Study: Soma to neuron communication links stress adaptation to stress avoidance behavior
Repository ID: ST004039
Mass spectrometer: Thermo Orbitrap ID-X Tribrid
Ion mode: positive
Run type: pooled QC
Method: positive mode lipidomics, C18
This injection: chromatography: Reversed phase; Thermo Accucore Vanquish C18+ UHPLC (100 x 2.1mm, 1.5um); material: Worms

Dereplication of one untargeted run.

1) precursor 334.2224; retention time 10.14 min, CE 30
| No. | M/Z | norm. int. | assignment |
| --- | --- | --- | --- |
| 1 | 97.0646 | 100 | C6H9O+ |
| 2 | 101.0595 | 52 | C5H9O2+ |
| 3 | 113.0599 | 64 | C6H9O2+ |
| 4 | 114.0399 | 38 |  |
| 5 | 115.8772 | 40 |  |
| 6 | 164.2078 | 37 |  |
What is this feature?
Composition C16H32NO6+; not identified further.

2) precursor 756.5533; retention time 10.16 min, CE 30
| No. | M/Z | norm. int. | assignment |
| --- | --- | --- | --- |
| 1 | 184.0732 | 100 | C5H15NO4P+ |
Annotation?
Likely formula C42H78NO8P ([M+H]+, ion C42H79NO8P+).

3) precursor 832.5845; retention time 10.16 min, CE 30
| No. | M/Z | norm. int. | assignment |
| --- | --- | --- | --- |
| 1 | 184.0730 | 100 | C5H15NO4P+ |
What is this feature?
Likely formula C48H82NO8P ([M+H]+, ion C48H83NO8P+). Likely class: Glycerophospholipids.

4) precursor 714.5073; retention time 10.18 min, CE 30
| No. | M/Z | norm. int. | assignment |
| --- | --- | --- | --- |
| 1 | 81.0698 | 6 | C6H9+ |
| 2 | 92.0396 | 4 |  |
| 3 | 95.0854 | 11 | C7H11+ |
| 4 | 106.9889 | 4 | C2H4O3P+ |
| 5 | 109.1012 | 11 | C8H13+ |
| 6 | 121.1009 | 8 | C9H13+ |
| 7 | 123.1174 | 6 | C9H15+ |
| 8 | 573.4868 | 100 | C37H65O4+ |
Identity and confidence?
Fragments are those of a phosphatidylethanolamine. Mass fits PE 34:3, C39H72NO8P, as [M+H]+.

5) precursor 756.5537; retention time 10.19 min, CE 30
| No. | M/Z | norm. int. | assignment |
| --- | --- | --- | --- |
| 1 | 184.0731 | 100 | C5H15NO4P+ |
| 2 | 185.0769 | 5 |  |
Identity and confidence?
phosphatidylcholine; PC 34:3; C42H78NO8P; [M+H]+.

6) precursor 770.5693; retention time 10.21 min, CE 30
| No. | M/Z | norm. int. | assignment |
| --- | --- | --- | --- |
| 1 | 184.0733 | 100 | C5H15NO4P+ |
Best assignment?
Likely formula C43H80NO8P ([M+H]+, ion C43H81NO8P+).

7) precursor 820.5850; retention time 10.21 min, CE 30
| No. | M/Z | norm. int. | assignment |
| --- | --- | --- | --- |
| 1 | 184.0732 | 100 | C5H15NO4P+ |
What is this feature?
Composition C47H83NO8P+; not identified further. Likely class: Glycerophospholipids.

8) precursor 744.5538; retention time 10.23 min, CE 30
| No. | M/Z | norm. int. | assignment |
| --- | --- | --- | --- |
| 1 | 184.0733 | 100 | C5H15NO4P+ |
Annotation?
Likely formula C41H78NO8P ([M+H]+, ion C41H79NO8P+). Likely class: Glycerophospholipids.

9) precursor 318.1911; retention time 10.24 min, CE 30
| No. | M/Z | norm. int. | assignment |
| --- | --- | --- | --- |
| 1 | 97.0646 | 46 | C6H9O+ |
| 2 | 99.0436 | 100 | C5H7O2+ |
| 3 | 101.0593 | 53 | C5H9O2+ |
| 4 | 115.0753 | 45 | C6H11O2+ |
Which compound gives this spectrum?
Composition C15H28NO6+; not identified further.

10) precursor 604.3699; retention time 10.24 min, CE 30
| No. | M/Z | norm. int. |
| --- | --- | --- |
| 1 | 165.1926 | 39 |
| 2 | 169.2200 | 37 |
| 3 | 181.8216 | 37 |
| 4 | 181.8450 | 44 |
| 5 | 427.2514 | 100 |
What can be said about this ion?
Unassigned.

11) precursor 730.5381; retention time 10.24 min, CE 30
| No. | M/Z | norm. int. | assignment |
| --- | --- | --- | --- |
| 1 | 84.8643 | 34 |  |
| 2 | 150.9824 | 28 |  |
| 3 | 184.0729 | 71 | C5H15NO4P+ |
| 4 | 475.4268 | 36 | C28H60O3P+ |
| 5 | 561.4893 | 100 | C39H63NO+• |
| 6 | 572.9144 | 35 |  |
Which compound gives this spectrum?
Lipid: PC 32:2 (C40H76NO8P, [M+H]+).

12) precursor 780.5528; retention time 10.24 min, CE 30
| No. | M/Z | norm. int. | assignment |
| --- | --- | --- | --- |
| 1 | 95.0077 | 9 |  |
| 2 | 146.9823 | 10 | C2H5NaO4P+ |
| 3 | 176.1816 | 8 |  |
| 4 | 184.0733 | 100 |  |
| 5 | 212.1062 | 11 | C14H14NO+ |
| 6 | 301.0207 | 8 |  |
| 7 | 611.5044 | 20 |  |
Annotation?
Composition C42H80NNaO8P+; not identified further. Likely class: Glycerophospholipids. Another ion of the same compound would help confirm this.

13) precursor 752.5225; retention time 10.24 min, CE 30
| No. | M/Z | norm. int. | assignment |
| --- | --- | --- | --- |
| 1 | 79.0538 | 5 | C6H7+ |
| 2 | 81.0697 | 6 | C6H9+ |
| 3 | 91.0543 | 4 | C7H7+ |
| 4 | 93.0698 | 7 | C7H9+ |
| 5 | 95.0855 | 12 | C7H11+ |
| 6 | 109.1015 | 9 | C8H13+ |
| 7 | 119.0851 | 6 | C9H11+ |
| 8 | 121.1010 | 6 | C9H13+ |
| 9 | 132.0189 | 4 |  |
| 10 | 133.1021 | 5 |  |
| 11 | 135.1173 | 6 | C10H15+ |
| 12 | 168.1462 | 4 |  |
| 13 | 325.2765 | 5 |  |
| 14 | 331.8910 | 4 |  |
| 15 | 533.9510 | 4 |  |
| 16 | 611.5035 | 100 | C40H67O4+ |
| 17 | 612.5098 | 9 |  |
Best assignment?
Fragments are those of a phosphatidylethanolamine. Mass fits PE 37:5, C42H74NO8P, as [M+H]+. Only the total of carbons and double bonds is known.

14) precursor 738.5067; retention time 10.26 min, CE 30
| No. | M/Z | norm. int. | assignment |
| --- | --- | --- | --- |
| 1 | 83.0853 | 7 | C6H11+ |
| 2 | 93.0700 | 8 | C7H9+ |
| 3 | 95.0853 | 21 | C7H11+ |
| 4 | 99.9791 | 7 |  |
| 5 | 105.0700 | 8 | C8H9+ |
| 6 | 109.1013 | 11 | C8H13+ |
| 7 | 117.0703 | 11 | C9H9+ |
| 8 | 131.0853 | 11 | C10H11+ |
| 9 | 176.8174 | 6 |  |
| 10 | 184.0741 | 18 |  |
| 11 | 239.2364 | 9 | C16H31O+ |
| 12 | 313.2733 | 64 | C19H37O3+ |
| 13 | 327.2884 | 9 | C20H39O3+ |
| 14 | 364.3947 | 7 |  |
| 15 | 548.0317 | 6 |  |
| 16 | 586.2175 | 6 |  |
| 17 | 597.4864 | 100 | C39H65O4+ |
| 18 | 598.4917 | 12 |  |
What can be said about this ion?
Composition C41H73NO8P+; not identified further. Likely class: Glycerophospholipids.

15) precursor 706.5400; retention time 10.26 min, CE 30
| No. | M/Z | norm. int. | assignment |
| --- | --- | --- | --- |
| 1 | 184.0742 | 100 |  |
| 2 | 187.1486 | 36 | C14H19+ |
| 3 | 279.9805 | 35 |  |
| 4 | 350.1301 | 35 |  |
| 5 | 499.0830 | 47 |  |
| 6 | 548.9185 | 41 |  |
What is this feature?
Fragments are those of a phosphatidylcholine. Mass fits PC 30:0, C38H76NO8P, as [M+H]+.

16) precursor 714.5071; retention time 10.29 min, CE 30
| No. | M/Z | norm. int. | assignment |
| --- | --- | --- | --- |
| 1 | 81.0698 | 13 | C6H9+ |
| 2 | 109.1010 | 8 | C8H13+ |
| 3 | 149.1332 | 9 | C11H17+ |
| 4 | 386.9670 | 6 |  |
| 5 | 573.4876 | 100 | C37H65O4+ |
| 6 | 574.4908 | 12 |  |
Identity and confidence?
Level 3: PE 34:3 | C39H72NO8P | [M+H]+.

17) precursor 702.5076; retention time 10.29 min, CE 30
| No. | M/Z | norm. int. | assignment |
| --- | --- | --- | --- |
| 1 | 81.0701 | 7 | C6H9+ |
| 2 | 89.0597 | 5 |  |
| 3 | 95.0856 | 9 | C7H11+ |
| 4 | 109.1008 | 4 | C8H13+ |
| 5 | 123.1170 | 4 | C9H15+ |
| 6 | 133.0862 | 6 |  |
| 7 | 263.2370 | 5 | C18H31O+ |
| 8 | 337.2736 | 4 | C21H37O3+ |
| 9 | 561.4875 | 100 | C36H65O4+ |
| 10 | 562.4907 | 9 |  |
Which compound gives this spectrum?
PE 33:2, C38H72NO8P, [M+H]+; phosphatidylethanolamine by its class-specific fragments.

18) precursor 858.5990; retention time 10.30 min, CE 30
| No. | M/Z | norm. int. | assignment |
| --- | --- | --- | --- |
| 1 | 184.0732 | 100 | C5H15NO4P+ |
Which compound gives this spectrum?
phosphatidylcholine; PC 42:8; C50H84NO8P; [M+H]+.

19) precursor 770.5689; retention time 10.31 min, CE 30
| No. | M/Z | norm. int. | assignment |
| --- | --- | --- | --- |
| 1 | 184.0733 | 100 | C5H15NO4P+ |
Identity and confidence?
Likely formula C43H80NO8P ([M+H]+, ion C43H81NO8P+). Likely class: Glycerophospholipids.

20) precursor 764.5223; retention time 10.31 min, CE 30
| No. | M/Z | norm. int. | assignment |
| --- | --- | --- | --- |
| 1 | 81.0698 | 12 | C6H9+ |
| 2 | 83.0854 | 8 | C6H11+ |
| 3 | 91.0540 | 11 | C7H7+ |
| 4 | 93.0696 | 9 | C7H9+ |
| 5 | 95.0853 | 18 | C7H11+ |
| 6 | 97.1011 | 7 | C7H13+ |
| 7 | 105.0697 | 7 | C8H9+ |
| 8 | 107.0854 | 7 | C8H11+ |
| 9 | 109.1009 | 11 | C8H13+ |
| 10 | 117.0695 | 7 | C9H9+ |
| 11 | 119.0852 | 9 | C9H11+ |
| 12 | 121.1009 | 12 | C9H13+ |
| 13 | 131.0851 | 11 | C10H11+ |
| 14 | 133.1009 | 6 | C10H13+ |
| 15 | 135.1168 | 7 | C10H15+ |
| 16 | 145.1015 | 6 | C11H13+ |
| 17 | 201.1636 | 6 | C15H21+ |
| 18 | 265.2523 | 9 | C18H33O+ |
| 19 | 328.2630 | 7 | C22H34NO+ |
| 20 | 339.2890 | 70 | C21H39O3+ |
| 21 | 623.5028 | 100 | C41H67O4+ |
| 22 | 624.5073 | 10 |  |
What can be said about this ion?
PE 38:6, C43H74NO8P, [M+H]+; phosphatidylethanolamine by its class-specific fragments.

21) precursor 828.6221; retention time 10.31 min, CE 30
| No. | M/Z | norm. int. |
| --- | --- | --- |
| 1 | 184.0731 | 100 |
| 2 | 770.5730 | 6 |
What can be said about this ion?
No annotation.

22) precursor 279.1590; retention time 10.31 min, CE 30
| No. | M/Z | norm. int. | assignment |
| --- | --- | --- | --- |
| 1 | 103.0957 | 6 |  |
| 2 | 117.9952 | 7 |  |
| 3 | 149.0231 | 100 | C8H5O3+ |
| 4 | 154.1047 | 6 |  |
Which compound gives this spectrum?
Composition C16H23O4+; not identified further.
Ranked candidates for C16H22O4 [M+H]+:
  Dibutyl phthalate, CCCCOC(=O)c1ccccc1C(=O)OCCCC 0.26
  Diisobutyl phthalate, CC(C)COC(=O)c1ccccc1C(=O)OCC(C)C 0.05
  Octyl hydrogen phthalate, CCCCCCCCOC(=O)c1ccccc1C(=O)O 0.04
  MEHP, CCCCC(CC)COC(=O)c1ccccc1C(=O)O 0.04
  none of these 0.61

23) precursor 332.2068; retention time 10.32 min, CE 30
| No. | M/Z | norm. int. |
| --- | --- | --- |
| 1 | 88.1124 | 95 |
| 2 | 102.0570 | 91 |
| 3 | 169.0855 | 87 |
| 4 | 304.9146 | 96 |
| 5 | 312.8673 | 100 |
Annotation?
No annotation.

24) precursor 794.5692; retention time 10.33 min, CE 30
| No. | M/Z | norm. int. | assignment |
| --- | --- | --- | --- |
| 1 | 184.0733 | 100 | C5H15NO4P+ |
What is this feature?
Likely formula C45H80NO8P ([M+H]+, ion C45H81NO8P+). Likely class: Glycerophospholipids.

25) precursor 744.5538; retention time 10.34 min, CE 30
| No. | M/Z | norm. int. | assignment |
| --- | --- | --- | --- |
| 1 | 184.0732 | 100 | C5H15NO4P+ |
What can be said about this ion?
Likely formula C41H78NO8P ([M+H]+, ion C41H79NO8P+). Likely class: Glycerophospholipids.
